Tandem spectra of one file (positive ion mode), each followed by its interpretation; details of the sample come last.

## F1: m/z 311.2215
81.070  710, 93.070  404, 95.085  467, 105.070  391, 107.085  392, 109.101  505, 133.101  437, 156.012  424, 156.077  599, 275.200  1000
Ion formula C18H31O4+; adduct and structure open. Observed at 2.9 min.
Peaks: 81.070 = C6H9+ | 93.070 = C7H9+ | 95.085 = C7H11+ | 105.070 = C8H9+ | 107.085 = C8H11+ | 109.101 = C8H13+ | 133.101 = C10H13+ | 275.200 = C18H27O2+

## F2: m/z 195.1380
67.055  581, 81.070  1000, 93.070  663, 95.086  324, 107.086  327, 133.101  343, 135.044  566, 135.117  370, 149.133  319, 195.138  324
Ion formula C12H19O2+; adduct and structure open. Observed at 3.1 min.
Peaks: 67.055 = C5H7+ | 81.070 = C6H9+ | 93.070 = C7H9+ | 95.086 = C7H11+ | 107.086 = C8H11+ | 133.101 = C10H13+ | 135.117 = C10H15+ | 149.133 = C11H17+ | 195.138 = C12H19O2+ (precursor)

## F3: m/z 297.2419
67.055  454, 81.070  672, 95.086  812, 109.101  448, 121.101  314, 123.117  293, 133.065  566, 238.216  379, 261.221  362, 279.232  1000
Ion formula C18H33O3+; adduct and structure open. Observed at 3.0 min.
Peaks: 67.055 = C5H7+ | 81.070 = C6H9+ | 95.086 = C7H11+ | 109.101 = C8H13+ | 121.101 = C9H13+ | 123.117 = C9H15+ | 133.065 = C9H9O+ | 261.221 = C18H29O+ | 279.232 = C18H31O2+

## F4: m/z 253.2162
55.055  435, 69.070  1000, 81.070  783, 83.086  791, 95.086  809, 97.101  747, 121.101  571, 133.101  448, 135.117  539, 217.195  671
Ion formula C16H29O2+; adduct and structure open. Likely class: Fatty Acyls. Observed at 3.2 min.
Peaks: 55.055 = C4H7+ | 69.070 = C5H9+ | 81.070 = C6H9+ | 83.086 = C6H11+ | 95.086 = C7H11+ | 97.101 = C7H13+ | 121.101 = C9H13+ | 133.101 = C10H13+ | 135.117 = C10H15+ | 217.195 = C16H25+

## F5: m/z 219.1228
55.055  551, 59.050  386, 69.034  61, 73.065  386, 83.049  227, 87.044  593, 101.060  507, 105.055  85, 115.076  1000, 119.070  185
Ion C10H19O5+, likely [M+H]+ of C10H18O5; structure open. Observed at 3.2 min.
Peaks: 55.055 = C4H7+ | 59.050 = C3H7O+ | 69.034 = C4H5O+ | 73.065 = C4H9O+ | 83.049 = C5H7O+ | 87.044 = C4H7O2+ | 101.060 = C5H9O2+ | 105.055 = C4H9O3+ | 115.076 = C6H11O2+ | 119.070 = C5H11O3+
Structure candidates for C10H18O5 [M+H]+, most likely first: 3-(3-hydroxypentanoyloxy)pentanoic acid, CCC(O)CC(=O)OC(CC)CC(=O)O 4% | methyl 3-(3-hydroxybutanoyloxy)pentanoate, CCC(CC(=O)OC)OC(=O)CC(C)O 4% | 3-(3-hydroxyhexanoyloxy)butanoic acid, CCCC(O)CC(=O)OC(C)CC(=O)O 4% | none of these 88%

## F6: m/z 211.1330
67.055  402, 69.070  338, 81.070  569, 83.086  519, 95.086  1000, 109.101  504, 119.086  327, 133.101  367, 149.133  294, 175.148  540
Ion formula C12H19O3+; adduct and structure open. Observed at 3.3 min.
Peaks: 67.055 = C5H7+ | 69.070 = C5H9+ | 81.070 = C6H9+ | 83.086 = C6H11+ | 95.086 = C7H11+ | 109.101 = C8H13+ | 119.086 = C9H11+ | 133.101 = C10H13+ | 149.133 = C11H17+

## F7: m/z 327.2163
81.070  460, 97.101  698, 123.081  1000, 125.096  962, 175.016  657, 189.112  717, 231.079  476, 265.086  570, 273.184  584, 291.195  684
Ion C18H31O5+, likely [M+H]+ of C18H30O5; structure open. Observed at 3.1 min.
Peaks: 81.070 = C6H9+ | 97.101 = C7H13+ | 123.081 = C8H11O+ | 125.096 = C8H13O+ | 189.112 = C9H17O4+ | 273.184 = C18H25O2+ | 291.195 = C18H27O3+

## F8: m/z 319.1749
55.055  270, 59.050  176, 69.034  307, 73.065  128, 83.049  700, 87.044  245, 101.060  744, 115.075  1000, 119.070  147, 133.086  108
Ion C15H27O7+, likely [M+H]+ of C15H26O7; structure open. Observed at 3.2 min.
Peaks: 55.055 = C4H7+ | 59.050 = C3H7O+ | 69.034 = C4H5O+ | 73.065 = C4H9O+ | 83.049 = C5H7O+ | 87.044 = C4H7O2+ | 101.060 = C5H9O2+ | 115.075 = C6H11O2+ | 119.070 = C5H11O3+ | 133.086 = C6H13O3+

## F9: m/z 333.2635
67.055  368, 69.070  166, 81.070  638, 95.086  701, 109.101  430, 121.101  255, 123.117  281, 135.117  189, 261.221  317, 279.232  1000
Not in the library, but it fragments like 13,14-dihydro Prostaglandin F1-alpha (CCCCCC(O)CCC1C(O)CC(O)C1CCCCCCC(=O)O) offset by -26.0157 = -C2H2. 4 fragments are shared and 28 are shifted. So [M+H]+ of C18H36O5. Suggests C2H2 fewer. The link is tentative. Observed at 3.0 min.
Peaks: 67.055 = C5H7+ | 69.070 = C5H9+ | 81.070 = C6H9+ | 95.086 = C7H11+ | 109.101 = C8H13+ | 121.101 = C9H13+ | 123.117 = C9H15+ | 135.117 = C10H15+ | 261.221 = C18H29O+ | 279.232 = C18H31O2+

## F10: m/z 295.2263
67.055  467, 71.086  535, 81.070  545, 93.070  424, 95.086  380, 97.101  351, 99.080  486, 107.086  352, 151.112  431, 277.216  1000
Ion formula C18H31O3+; adduct and structure open. Observed at 3.1 min.
Peaks: 67.055 = C5H7+ | 71.086 = C5H11+ | 81.070 = C6H9+ | 93.070 = C7H9+ | 95.086 = C7H11+ | 97.101 = C7H13+ | 99.080 = C6H11O+ | 107.086 = C8H11+ | 151.112 = C10H15O+ | 277.216 = C18H29O2+

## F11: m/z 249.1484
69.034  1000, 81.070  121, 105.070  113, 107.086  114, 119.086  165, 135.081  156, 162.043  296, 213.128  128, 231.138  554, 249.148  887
Ion formula C15H21O3+; adduct and structure open. Likely class: Prenol lipids. Observed at 3.0 min.
Peaks: 69.034 = C4H5O+ | 81.070 = C6H9+ | 105.070 = C8H9+ | 107.086 = C8H11+ | 119.086 = C9H11+ | 135.081 = C9H11O+ | 213.128 = C15H17O+ | 231.138 = C15H19O2+ | 249.148 = C15H21O3+ (precursor)

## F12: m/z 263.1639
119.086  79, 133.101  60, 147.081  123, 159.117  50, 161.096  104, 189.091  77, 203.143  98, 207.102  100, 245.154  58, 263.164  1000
Ion formula C16H23O3+; adduct and structure open. Observed at 3.1 min.
Peaks: 119.086 = C9H11+ | 133.101 = C10H13+ | 147.081 = C10H11O+ | 159.117 = C12H15+ | 161.096 = C11H13O+ | 189.091 = C12H13O2+ | 203.143 = C14H19O+ | 207.102 = C12H15O3+ | 245.154 = C16H21O2+ | 263.164 = C16H23O3+ (precursor)

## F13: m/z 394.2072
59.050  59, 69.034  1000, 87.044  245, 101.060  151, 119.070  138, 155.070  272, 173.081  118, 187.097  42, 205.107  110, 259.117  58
Ion C17H32NO9+, likely [M+NH4]+ of C17H28O9; structure open. Likely class: Carboxylic acids and derivatives. Observed at 3.1 min.
Peaks: 59.050 = C3H7O+ | 69.034 = C4H5O+ | 87.044 = C4H7O2+ | 101.060 = C5H9O2+ | 119.070 = C5H11O3+ | 155.070 = C8H11O3+ | 173.081 = C8H13O4+ | 187.097 = C9H15O4+ | 205.107 = C9H17O5+ | 259.117 = C12H19O6+
Structure candidates for C17H28O9 [M+NH4]+, most likely first: COC(=O)CC(C)OC(=O)CC(C)OC(=O)CC(C)OC(=O)CC(C)O (in silico) 18% | none of these 82%

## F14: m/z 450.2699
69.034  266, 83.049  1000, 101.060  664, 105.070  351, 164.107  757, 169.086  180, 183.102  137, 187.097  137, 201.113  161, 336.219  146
Ion formula C21H40NO9+; adduct and structure open. Observed at 3.3 min.
Peaks: 69.034 = C4H5O+ | 83.049 = C5H7O+ | 101.060 = C5H9O2+ | 105.070 = C8H9+ | 164.107 = C10H14NO+ | 169.086 = C9H13O3+ | 183.102 = C10H15O3+ | 187.097 = C9H15O4+ | 201.113 = C10H17O4+ | 336.219 = C19H30NO4+

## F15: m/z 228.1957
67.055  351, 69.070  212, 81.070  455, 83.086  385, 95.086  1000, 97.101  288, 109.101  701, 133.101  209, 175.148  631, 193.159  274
Ion formula C13H26NO2+; adduct and structure open. Likely class: Fatty Acyls. Observed at 3.2 min.
Peaks: 67.055 = C5H7+ | 69.070 = C5H9+ | 81.070 = C6H9+ | 83.086 = C6H11+ | 95.086 = C7H11+ | 97.101 = C7H13+ | 109.101 = C8H13+ | 133.101 = C10H13+ | 175.148 = C13H19+ | 193.159 = C13H21O+

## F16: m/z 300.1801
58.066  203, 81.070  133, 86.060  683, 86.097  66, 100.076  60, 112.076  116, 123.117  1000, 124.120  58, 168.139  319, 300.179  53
Ion formula C15H26NO5+; adduct and structure open. Observed at 3.0 min.
Peaks: 58.066 = C3H8N+ | 81.070 = C6H9+ | 86.060 = C4H8NO+ | 86.097 = C5H12N+ | 100.076 = C5H10NO+ | 112.076 = C6H10NO+ | 123.117 = C9H15+ | 168.139 = C10H18NO+ | 300.179 = C15H26NO5+ (precursor)

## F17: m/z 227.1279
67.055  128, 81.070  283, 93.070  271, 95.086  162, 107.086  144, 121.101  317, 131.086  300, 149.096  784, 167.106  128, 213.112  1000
Ion C12H19O4+, likely [M+H]+ of C12H18O4; structure open. Observed at 3.1 min.
Peaks: 67.055 = C5H7+ | 81.070 = C6H9+ | 93.070 = C7H9+ | 95.086 = C7H11+ | 107.086 = C8H11+ | 121.101 = C9H13+ | 131.086 = C10H11+ | 149.096 = C10H13O+ | 167.106 = C10H15O2+ | 213.112 = C11H17O4+

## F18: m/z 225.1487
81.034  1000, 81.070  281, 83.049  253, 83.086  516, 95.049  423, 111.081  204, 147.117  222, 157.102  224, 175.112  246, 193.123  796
Ion C13H21O3+, likely [M+H]+ of C13H20O3; structure open. Observed at 3.1 min.
Peaks: 81.034 = C5H5O+ | 81.070 = C6H9+ | 83.049 = C5H7O+ | 83.086 = C6H11+ | 95.049 = C6H7O+ | 111.081 = C7H11O+ | 147.117 = C11H15+ | 157.102 = C12H13+ | 175.112 = C12H15O+ | 193.123 = C12H17O2+

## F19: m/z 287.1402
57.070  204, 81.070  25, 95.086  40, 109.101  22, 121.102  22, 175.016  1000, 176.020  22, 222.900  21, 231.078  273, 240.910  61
Ion C14H24O4P+, likely [M+H]+ of C14H23O4P; structure open. Observed at 3.2 min.
Peaks: 57.070 = C4H9+ | 175.016 = C6H8O4P+ | 231.078 = C10H16O4P+
Structure candidates for C14H23O4P [M+H]+, most likely first: (2,4-ditert-butylphenyl) dihydrogen phosphate, CC(C)(C)c1ccc(OP(=O)(O)O)c(C(C)(C)C)c1 30% | (3,5-ditert-butylphenyl) dihydrogen phosphate, CC(C)(C)c1cc(OP(=O)(O)O)cc(C(C)(C)C)c1 20% | none of these 50%

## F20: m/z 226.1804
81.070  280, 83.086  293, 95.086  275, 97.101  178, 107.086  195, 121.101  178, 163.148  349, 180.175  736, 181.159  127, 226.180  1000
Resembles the [M+H-H2O]+ spectrum of FA 13:1;O2 (m/z 227.1642); the precursor differs by +HN -O. 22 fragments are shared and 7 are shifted. Ion formula C13H24NO2+. Probably O replaced by NH (such as acid to amide); the site is not known. Treat the relationship as a lead only. Observed at 3.0 min.
Peaks: 81.070 = C6H9+ | 83.086 = C6H11+ | 95.086 = C7H11+ | 97.101 = C7H13+ | 107.086 = C8H11+ | 121.101 = C9H13+ | 163.148 = C12H19+ | 180.175 = C12H22N+ | 181.159 = C12H21O+ | 226.180 = C13H24NO2+ (precursor)

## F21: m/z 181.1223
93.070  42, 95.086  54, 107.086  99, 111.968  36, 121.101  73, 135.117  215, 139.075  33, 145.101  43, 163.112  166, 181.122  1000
Neutral formula C11H16O2 ([M+H]+); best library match Dihydroactinidiolide, SMILES C1(C)(C)CCCC2(C)OC(=O)C=C12. Observed at 3.2 min.
Peaks: 93.070 = C7H9+ | 95.086 = C7H11+ | 107.086 = C8H11+ | 121.101 = C9H13+ | 135.117 = C10H15+ | 139.075 = C8H11O2+ | 145.101 = C11H13+ | 163.112 = C11H15O+ | 181.122 = C11H17O2+ (precursor)

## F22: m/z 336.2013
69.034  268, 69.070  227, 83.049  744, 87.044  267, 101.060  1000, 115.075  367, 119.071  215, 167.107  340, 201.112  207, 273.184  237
Ion C15H30NO7+, likely [M+NH4]+ of C15H26O7; structure open. Observed at 3.0 min.
Peaks: 69.034 = C4H5O+ | 69.070 = C5H9+ | 83.049 = C5H7O+ | 87.044 = C4H7O2+ | 101.060 = C5H9O2+ | 115.075 = C6H11O2+ | 119.071 = C5H11O3+ | 167.107 = C10H15O2+ | 201.112 = C10H17O4+

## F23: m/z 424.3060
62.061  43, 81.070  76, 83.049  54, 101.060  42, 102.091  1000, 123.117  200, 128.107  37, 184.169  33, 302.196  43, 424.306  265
Ion formula C24H42NO5+; adduct and structure open. Observed at 3.3 min.
Peaks: 62.061 = C2H8NO+ | 81.070 = C6H9+ | 83.049 = C5H7O+ | 101.060 = C5H9O2+ | 102.091 = C5H12NO+ | 123.117 = C9H15+ | 302.196 = C15H28NO5+ | 424.306 = C24H42NO5+ (precursor)

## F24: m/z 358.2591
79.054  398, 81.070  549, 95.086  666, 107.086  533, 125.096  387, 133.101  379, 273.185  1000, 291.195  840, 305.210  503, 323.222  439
Ion C19H36NO5+, likely [M+NH4]+ of C19H32O5; structure open. Likely class: Fatty Acyls. Observed at 3.3 min.
Peaks: 79.054 = C6H7+ | 81.070 = C6H9+ | 95.086 = C7H11+ | 107.086 = C8H11+ | 125.096 = C8H13O+ | 133.101 = C10H13+ | 273.185 = C18H25O2+ | 291.195 = C18H27O3+ | 305.210 = C19H29O3+ | 323.222 = C19H31O4+

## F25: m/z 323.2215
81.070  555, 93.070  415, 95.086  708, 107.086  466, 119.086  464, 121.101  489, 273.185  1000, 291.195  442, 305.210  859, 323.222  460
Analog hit: FA 18:3;O2 | [M+H-H2O]+ | delta +30.0106 | +CH2O. (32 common, 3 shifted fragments) Ion formula C19H31O4+. Treat the relationship as a lead only. Co-elutes with F24, which gives this ion as a fragment: possibly formed in the source. Observed at 3.3 min.
Peaks: 81.070 = C6H9+ | 93.070 = C7H9+ | 95.086 = C7H11+ | 107.086 = C8H11+ | 119.086 = C9H11+ | 121.101 = C9H13+ | 305.210 = C19H29O3+ | 323.222 = C19H31O4+ (precursor)

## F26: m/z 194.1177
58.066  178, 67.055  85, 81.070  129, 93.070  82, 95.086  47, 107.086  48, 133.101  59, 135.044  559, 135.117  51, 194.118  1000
Ion formula C11H16NO2+; adduct and structure open. Observed at 3.1 min.
Peaks: 58.066 = C3H8N+ | 67.055 = C5H7+ | 81.070 = C6H9+ | 93.070 = C7H9+ | 95.086 = C7H11+ | 107.086 = C8H11+ | 133.101 = C10H13+ | 135.044 = C8H7O2+ | 135.117 = C10H15+ | 194.118 = C11H16NO2+ (precursor)
Structure candidates for C11H16NO2 [M]+, most likely first: (4-carboxyphenyl)methyl-trimethylazanium, C[N+](C)(C)Cc1ccc(C(=O)O)cc1 30% | none of these 70%

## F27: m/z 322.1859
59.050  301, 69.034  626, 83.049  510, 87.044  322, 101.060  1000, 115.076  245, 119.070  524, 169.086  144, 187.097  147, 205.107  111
Ion C14H28NO7+, likely [M+NH4]+ of C14H24O7; structure open. Likely class: Carboxylic acids and derivatives. Observed at 3.0 min.
Peaks: 59.050 = C3H7O+ | 69.034 = C4H5O+ | 83.049 = C5H7O+ | 87.044 = C4H7O2+ | 101.060 = C5H9O2+ | 115.076 = C6H11O2+ | 119.070 = C5H11O3+ | 169.086 = C9H13O3+ | 187.097 = C9H15O4+ | 205.107 = C9H17O5+
Structure candidates for C14H24O7 [M+NH4]+, most likely first: COC(=O)CC(C)OC(=O)CC(C)OC(=O)CC(C)OC 14% | CCC(CC(=O)OC(C)CC(=O)OC)OC(=O)CC(C)O (in silico) 3% | none of these 83%

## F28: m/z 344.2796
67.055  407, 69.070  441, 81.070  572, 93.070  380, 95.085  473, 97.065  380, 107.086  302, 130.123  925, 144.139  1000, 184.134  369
Ion formula C19H38NO4+; adduct and structure open. Observed at 3.3 min.
Peaks: 67.055 = C5H7+ | 69.070 = C5H9+ | 81.070 = C6H9+ | 93.070 = C7H9+ | 95.085 = C7H11+ | 97.065 = C6H9O+ | 107.086 = C8H11+ | 184.134 = C10H18NO2+

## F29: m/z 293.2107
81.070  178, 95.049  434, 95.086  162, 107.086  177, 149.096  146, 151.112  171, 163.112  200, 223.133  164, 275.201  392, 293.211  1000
Ion formula C18H29O3+; adduct and structure open. Observed at 3.3 min.
Peaks: 81.070 = C6H9+ | 95.049 = C6H7O+ | 95.086 = C7H11+ | 107.086 = C8H11+ | 149.096 = C10H13O+ | 151.112 = C10H15O+ | 163.112 = C11H15O+ | 223.133 = C13H19O3+ | 275.201 = C18H27O2+ | 293.211 = C18H29O3+ (precursor)

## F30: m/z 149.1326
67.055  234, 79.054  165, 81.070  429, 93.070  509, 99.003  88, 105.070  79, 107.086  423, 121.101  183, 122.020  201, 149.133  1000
Ion formula C11H17+; adduct and structure open. Observed at 3.1 min.
Peaks: 67.055 = C5H7+ | 79.054 = C6H7+ | 81.070 = C6H9+ | 93.070 = C7H9+ | 105.070 = C8H9+ | 107.086 = C8H11+ | 121.101 = C9H13+ | 149.133 = C11H17+ (precursor)

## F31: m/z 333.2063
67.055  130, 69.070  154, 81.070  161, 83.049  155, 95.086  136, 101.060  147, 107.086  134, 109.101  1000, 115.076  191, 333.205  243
Ion formula C20H29O4+; adduct and structure open. Observed at 3.2 min.
Peaks: 67.055 = C5H7+ | 69.070 = C5H9+ | 81.070 = C6H9+ | 83.049 = C5H7O+ | 95.086 = C7H11+ | 101.060 = C5H9O2+ | 107.086 = C8H11+ | 109.101 = C8H13+ | 115.076 = C6H11O2+ | 333.205 = C20H29O4+ (precursor)

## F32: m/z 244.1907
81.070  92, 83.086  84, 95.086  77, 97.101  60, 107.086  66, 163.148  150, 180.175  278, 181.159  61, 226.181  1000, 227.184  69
Ion C13H26NO3+, likely [M+H]+ of C13H25NO3; structure open. Likely class: Fatty Acyls. Observed at 3.0 min.
Peaks: 81.070 = C6H9+ | 83.086 = C6H11+ | 95.086 = C7H11+ | 97.101 = C7H13+ | 107.086 = C8H11+ | 163.148 = C12H19+ | 180.175 = C12H22N+ | 181.159 = C12H21O+ | 226.181 = C13H24NO2+
Structure candidates for C13H25NO3 [M+H]+, most likely first: 13-amino-13-oxotridecanoic acid, NC(=O)CCCCCCCCCCCC(=O)O (in silico) 21% | none of these 79%

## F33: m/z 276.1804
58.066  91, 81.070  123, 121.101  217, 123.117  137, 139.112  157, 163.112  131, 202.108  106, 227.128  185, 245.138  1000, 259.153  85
Ion formula C13H26NO5+; adduct and structure open. Observed at 3.0 min.
Peaks: 81.070 = C6H9+ | 121.101 = C9H13+ | 123.117 = C9H15+ | 139.112 = C9H15O+ | 163.112 = C11H15O+ | 202.108 = C9H16NO4+ | 227.128 = C12H19O4+ | 245.138 = C12H21O5+ | 259.153 = C13H23O5+

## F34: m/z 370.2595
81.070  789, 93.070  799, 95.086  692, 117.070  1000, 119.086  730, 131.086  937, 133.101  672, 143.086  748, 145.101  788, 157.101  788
Ion C20H36NO5+, likely [M+NH4]+ of C20H32O5; structure open. Observed at 3.1 min.
Peaks: 81.070 = C6H9+ | 93.070 = C7H9+ | 95.086 = C7H11+ | 117.070 = C9H9+ | 119.086 = C9H11+ | 131.086 = C10H11+ | 133.101 = C10H13+ | 143.086 = C11H11+ | 145.101 = C11H13+ | 157.101 = C12H13+

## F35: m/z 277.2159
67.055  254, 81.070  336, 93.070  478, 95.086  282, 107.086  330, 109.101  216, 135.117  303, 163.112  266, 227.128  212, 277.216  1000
Ion formula C18H29O2+; adduct and structure open. Observed at 3.1 min.
Peaks: 67.055 = C5H7+ | 81.070 = C6H9+ | 93.070 = C7H9+ | 95.086 = C7H11+ | 107.086 = C8H11+ | 109.101 = C8H13+ | 135.117 = C10H15+ | 163.112 = C11H15O+ | 277.216 = C18H29O2+ (precursor)

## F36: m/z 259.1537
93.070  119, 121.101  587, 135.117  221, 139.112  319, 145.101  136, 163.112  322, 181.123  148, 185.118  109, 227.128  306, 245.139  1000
Ion C13H23O5+, likely [M+H]+ of C13H22O5; structure open. Observed at 3.0 min.
Peaks: 93.070 = C7H9+ | 121.101 = C9H13+ | 135.117 = C10H15+ | 139.112 = C9H15O+ | 145.101 = C11H13+ | 163.112 = C11H15O+ | 181.123 = C11H17O2+ | 185.118 = C10H17O3+ | 227.128 = C12H19O4+ | 245.139 = C12H21O5+

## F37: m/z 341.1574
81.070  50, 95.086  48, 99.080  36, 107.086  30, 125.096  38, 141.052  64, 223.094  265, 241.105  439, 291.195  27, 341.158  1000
Ion C15H26NaO7+, likely [M+Na]+ of C15H26O7; structure open. Observed at 3.0 min.
Peaks: 81.070 = C6H9+ | 95.086 = C7H11+ | 99.080 = C6H11O+ | 107.086 = C8H11+ | 125.096 = C8H13O+ | 141.052 = C5H10NaO3+ | 223.094 = C10H16NaO4+ | 241.105 = C10H18NaO5+ | 341.158 = C15H26NaO7+ (precursor)

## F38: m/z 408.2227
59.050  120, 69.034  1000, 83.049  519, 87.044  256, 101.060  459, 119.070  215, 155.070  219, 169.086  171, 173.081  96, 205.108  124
Ion C18H34NO9+, likely [M+NH4]+ of C18H30O9; structure open. Likely class: Carboxylic acids and derivatives. Observed at 3.3 min.
Peaks: 59.050 = C3H7O+ | 69.034 = C4H5O+ | 83.049 = C5H7O+ | 87.044 = C4H7O2+ | 101.060 = C5H9O2+ | 119.070 = C5H11O3+ | 155.070 = C8H11O3+ | 169.086 = C9H13O3+ | 173.081 = C8H13O4+ | 205.108 = C9H17O5+

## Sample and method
Source given for the study: environmental samples
Mass spectrometer: Q Exactive
Preparation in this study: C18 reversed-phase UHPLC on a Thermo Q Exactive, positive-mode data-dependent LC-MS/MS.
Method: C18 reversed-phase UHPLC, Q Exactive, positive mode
Study: EMP 500 Metabolomics
